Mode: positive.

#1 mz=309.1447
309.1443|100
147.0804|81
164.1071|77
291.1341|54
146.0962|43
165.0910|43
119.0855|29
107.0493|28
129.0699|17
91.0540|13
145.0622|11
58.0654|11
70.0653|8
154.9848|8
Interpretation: 4-amino-2-hydroxy-5-[[1-hydroxy-1-(5-oxo-6-bicyclo[4.1.0]hept-3-enyl)propan-2-yl]amino]-5-oxopentanoic acid, C15H22N2O6, [M+H-H2O]+, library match (level 2). SMILES CC(N=C(O)C(N)CC(O)C(=O)O)C(O)C12CC1CC=CC2=O. RT 0.5 min.
Fragment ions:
- m/z 309.1443 precursor
- m/z 291.1341 C15H19N2O4+ (H2O lost)
- m/z 165.0910 C10H13O2+ from *C(C)C(O)C12CC1CC=CC2=O
- m/z 164.1071 C10H14NO+
- m/z 147.0804 C10H11O+
- m/z 146.0962 C10H12N+
- m/z 129.0699 C10H9+
- m/z 119.0855 C9H11+
- m/z 107.0493 C7H7O+ from *C12CC1CC=CC2=O
- m/z 91.0540 C7H7+
- m/z 70.0653 C4H8N+
- m/z 58.0654 C3H8N+

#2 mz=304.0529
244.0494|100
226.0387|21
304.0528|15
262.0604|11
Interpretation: No confident match or formula. RT 0.6 min.

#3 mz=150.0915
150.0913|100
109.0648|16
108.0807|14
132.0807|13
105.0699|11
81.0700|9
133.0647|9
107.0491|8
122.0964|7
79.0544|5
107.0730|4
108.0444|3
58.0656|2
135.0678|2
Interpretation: The ion is C9H12NO+. Estimated probability 1.00. RT 0.6 min.
Fragment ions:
- m/z 150.0913 precursor
- m/z 133.0647 C9H9O+ (NH3 lost)
- m/z 132.0807 C9H10N+ (H2O lost)
- m/z 122.0964 C8H12N+ (CO lost)
- m/z 109.0648 C7H9O+ (C2H3N lost)
- m/z 108.0807 C7H10N+ (C2H2O lost)
- m/z 108.0444 C6H6NO+ (C3H6 lost)
- m/z 107.0730 C7H9N+•
- m/z 107.0491 C7H7O+ (C2H5N lost)
- m/z 105.0699 C8H9+ (CH3NO lost)
- m/z 81.0700 C6H9+ (C3H3NO lost)
- m/z 79.0544 C6H7+ (C3H5NO lost)
- m/z 58.0656 C3H8N+ (C6H4O lost)

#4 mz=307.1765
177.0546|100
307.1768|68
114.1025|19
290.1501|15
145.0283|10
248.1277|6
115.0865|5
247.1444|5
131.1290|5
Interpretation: Neutral formula C15H22N4O3 ([M+H]+); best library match Feruloyl agmatine, SMILES COc1cc(C=CC(=O)NCCCCN=C(N)N)ccc1O. RT 0.7 min.
Fragment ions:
- m/z 307.1768 precursor
- m/z 177.0546 C10H9O3+ feruloyl acylium
- m/z 145.0283 C9H5O2+
- m/z 131.1290 C5H15N4+ from *NCCCCN=C(N)N
- m/z 114.1025 C5H12N3+ from *CCCCN=C(N)N

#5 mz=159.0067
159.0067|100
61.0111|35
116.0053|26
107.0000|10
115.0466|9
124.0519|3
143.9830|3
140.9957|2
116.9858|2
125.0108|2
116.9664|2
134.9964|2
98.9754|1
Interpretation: No annotation. RT 0.7 min.

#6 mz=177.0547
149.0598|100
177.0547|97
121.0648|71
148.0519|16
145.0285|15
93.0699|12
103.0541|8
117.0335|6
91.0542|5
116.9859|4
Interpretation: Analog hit: Caffeic acid | O=C(O)C=Cc1ccc(O)c(O)c1 | [M+H-H2O]+ | delta +14.0157 | +CH2. (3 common, 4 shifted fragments) That gives C10H9O3+. The formula is firmer than the structure. Co-elutes with scan 4, which gives this ion as a fragment: possibly formed in the source. RT 0.7 min.
Fragment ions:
- m/z 177.0547 precursor
- m/z 149.0598 C9H9O2+ (CO lost)
- m/z 145.0285 C9H5O2+ (CH4O lost)
- m/z 121.0648 C8H9O+ (C2O2 lost)
- m/z 117.0335 C8H5O+ (C2H4O2 lost)
- m/z 103.0541 C8H7+ (C2H2O3 lost)
- m/z 93.0699 C7H9+ (C3O3 lost)

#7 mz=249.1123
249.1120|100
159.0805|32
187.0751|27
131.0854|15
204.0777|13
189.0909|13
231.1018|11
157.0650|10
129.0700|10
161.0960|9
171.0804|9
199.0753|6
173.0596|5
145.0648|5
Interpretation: The ion is C14H17O4+. Estimated probability 1.00. RT 0.8 min.
Fragment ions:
- m/z 249.1120 precursor
- m/z 231.1018 C14H15O3+ (H2O lost)
- m/z 204.0777 C12H12O3+•
- m/z 199.0753 C13H11O2+ (CH6O2 lost)
- m/z 189.0909 C12H13O2+ (C2H4O2 lost)
- m/z 187.0751 C12H11O2+ (C2H6O2 lost)
- m/z 173.0596 C11H9O2+ (C3H8O2 lost)
- m/z 171.0804 C12H11O+ (C2H6O3 lost)
- m/z 161.0960 C11H13O+ (C3H4O3 lost)
- m/z 159.0805 C11H11O+ (C3H6O3 lost)
- m/z 157.0650 C11H9O+ (C3H8O3 lost)
- m/z 145.0648 C10H9O+
- m/z 131.0854 C10H11+
- m/z 129.0700 C10H9+

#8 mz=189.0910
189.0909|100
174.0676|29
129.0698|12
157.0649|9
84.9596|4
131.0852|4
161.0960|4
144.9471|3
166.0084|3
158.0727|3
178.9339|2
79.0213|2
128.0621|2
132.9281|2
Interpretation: The ion is C12H13O2+. Estimated probability 1.00. RT 0.9 min.
Fragment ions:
- m/z 189.0909 precursor
- m/z 174.0676 C11H10O2+•
- m/z 161.0960 C11H13O+ (CO lost)
- m/z 158.0727 C11H10O+•
- m/z 157.0649 C11H9O+ (CH4O lost)
- m/z 131.0852 C10H11+ (C2H2O2 lost)
- m/z 129.0698 C10H9+ (C2H4O2 lost)

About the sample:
MS platform: Q Exactive
Material: NIH natural products library pooled plates 8, 10, 18, 20, 28
Method: ddMS2 collision energy 20 eV with in-source fragmentation
Run type: standard
Project: IIN - Benchmarking dataset - NIH Natural Products - Dilutions and in-source fragmentation experiments
